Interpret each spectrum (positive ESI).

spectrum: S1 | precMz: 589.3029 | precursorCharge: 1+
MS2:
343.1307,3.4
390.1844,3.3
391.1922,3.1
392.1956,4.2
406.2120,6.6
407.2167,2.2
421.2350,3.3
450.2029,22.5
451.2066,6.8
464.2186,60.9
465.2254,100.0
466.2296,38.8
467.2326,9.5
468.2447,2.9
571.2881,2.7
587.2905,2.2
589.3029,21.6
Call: C33H41N4O6+; most likely C33H40N4O6 as [M+H]+. No structure assigned. Class: Tetrapyrroles and derivatives. (p = 0.97). Elutes at 274 s.
Chance of each structure for C33H40N4O6 [M+H]+: CC=C1C(=CC2=NC(=Cc3[nH]c(CC4NC(=O)C(CC)=C4C)c(C)c3CCC(=O)O)C(CCC(=O)O)=C2C)NC(=O)C1C (in silico), p=0.13; none of these, p=0.87
Assigned peaks: 406.2120 C24H28N3O3+ loss of C9H13NO3; 450.2029 C25H28N3O5+ loss of C8H13NO; 464.2186 C26H30N3O5+ loss of C7H11NO; 465.2254 C28H33O6+ loss of C5H8N4; 589.3029 precursor

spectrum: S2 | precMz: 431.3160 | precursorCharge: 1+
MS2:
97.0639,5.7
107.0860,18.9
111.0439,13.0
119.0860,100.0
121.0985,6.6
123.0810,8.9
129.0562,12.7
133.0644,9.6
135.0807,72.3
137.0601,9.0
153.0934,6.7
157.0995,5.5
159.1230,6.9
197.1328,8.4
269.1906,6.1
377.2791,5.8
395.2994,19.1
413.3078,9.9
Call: Ion formula C27H43O4+; adduct and structure open. (p = 0.99). Elutes at 347 s.
Chance of each structure for C27H42O4 [M+H]+: CC1=C(CCC(C)CO)OC2CC3C4CCC5CC(O)CCC5(C)C4CC(=O)C3(C)C12, p=0.14; Ruscogenin, CC1CCC2(OC1)OC1CC3C4CC=C5CC(O)CC(O)C5(C)C4CCC3(C)C1C2C, p=0.05; Pennogenin, CC1CCC2(OC1)OC1CC3C4CC=C5CC(O)CCC5(C)C4CCC3(C)C1(O)C2C, p=0.05; Hecogenin, CC1CCC2(OC1)OC1CC3C4CCC5CC(O)CCC5(C)C4CC(=O)C3(C)C1C2C, p=0.04; none of these, p=0.72
Assigned peaks: 97.0639 C6H9O+; 107.0860 C8H11+; 111.0439 C6H7O2+; 119.0860 C9H11+; 123.0810 C8H11O+; 133.0644 C9H9O+; 135.0807 C9H11O+; 137.0601 C8H9O2+; 197.1328 C15H17+; 269.1906 C19H25O+ loss of C8H18O3; 413.3078 C27H41O3+ loss of H2O

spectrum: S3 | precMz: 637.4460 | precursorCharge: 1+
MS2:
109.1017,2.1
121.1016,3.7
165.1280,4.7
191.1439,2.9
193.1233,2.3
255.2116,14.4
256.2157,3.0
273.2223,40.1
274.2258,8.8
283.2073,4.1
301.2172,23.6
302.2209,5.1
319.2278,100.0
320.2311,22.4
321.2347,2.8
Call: Ion formula C40H61O6+; adduct and structure open. (p = 1.00). Elutes at 355 s.
Assigned peaks: 165.1280 C11H17O+; 255.2116 C19H27+; 273.2223 C19H29O+; 283.2073 C20H27O+; 301.2172 C20H29O2+; 319.2278 C20H31O3+

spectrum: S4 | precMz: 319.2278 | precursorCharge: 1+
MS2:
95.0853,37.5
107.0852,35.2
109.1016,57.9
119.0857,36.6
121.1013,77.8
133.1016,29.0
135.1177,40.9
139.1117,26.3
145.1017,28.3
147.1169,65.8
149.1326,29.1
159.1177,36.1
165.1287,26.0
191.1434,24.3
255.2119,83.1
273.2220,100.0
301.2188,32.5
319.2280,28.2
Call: Ion formula C20H31O3+; adduct and structure open. Class: Prenol lipids. (p = 1.00). Elutes at 356 s.
Assigned peaks: 95.0853 C7H11+; 107.0852 C8H11+; 109.1016 C8H13+; 119.0857 C9H11+; 121.1013 C9H13+ loss of C11H18O3; 133.1016 C10H13+ loss of C10H18O3; 135.1177 C10H15+ loss of C10H16O3; 139.1117 C9H15O+ loss of C11H16O2; 145.1017 C11H13+ loss of C9H18O3; 147.1169 C11H15+ loss of C9H16O3; 149.1326 C11H17+ loss of C9H14O3; 159.1177 C12H15+ loss of C8H16O3; 165.1287 C11H17O+ loss of C9H14O2; 191.1434 C13H19O+ loss of C7H12O2; 255.2119 C19H27+ loss of CH2O2 + H2O; 273.2220 C19H29O+ loss of CH2O2; 301.2188 C20H29O2+ loss of H2O; 319.2280 precursor

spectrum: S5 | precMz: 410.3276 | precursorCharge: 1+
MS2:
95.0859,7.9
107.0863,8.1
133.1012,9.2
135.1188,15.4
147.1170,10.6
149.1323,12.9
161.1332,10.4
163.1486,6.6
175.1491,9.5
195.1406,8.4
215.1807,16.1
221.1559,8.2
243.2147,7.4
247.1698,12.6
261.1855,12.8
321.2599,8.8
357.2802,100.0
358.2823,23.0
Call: Level 3: C24H40O4 | [M+NH4]+ | Deoxycholic acid or isomer | CC(CCC(=O)O)C1CCC2C3CCC4CC(O)CCC4(C)C3CC(O)C12C Alternative with the same formula: ChenoDeoxyCholic acid (CC(CCC(=O)O)C1CCC2C3C(O)CC4CC(O)CCC4(C)C3CCC12C). Class: Lipids and lipid-like molecules > Steroids and steroid derivatives. Elutes at 360 s.
Assigned peaks: 95.0859 C7H11+; 107.0863 C8H11+; 133.1012 C10H13+; 147.1170 C11H15+; 149.1323 C11H17+; 161.1332 C12H17+; 163.1486 C12H19+; 175.1491 C13H19+; 215.1807 C16H23+ loss of C8H21NO4; 321.2599 C24H33+ loss of H11NO4; 357.2802 C24H37O2+ loss of 2 H2O + NH3

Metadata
Species: Homo sapiens
Mass spectrometer: maXis
Preparation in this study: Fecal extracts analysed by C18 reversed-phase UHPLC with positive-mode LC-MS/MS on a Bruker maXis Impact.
Time: post supplementation
Method: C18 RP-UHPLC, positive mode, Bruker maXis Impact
Treatment: ketone supplementation with ketogenic diet
Material: feces
Data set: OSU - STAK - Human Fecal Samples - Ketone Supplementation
Keywords: fecal, ketone, human
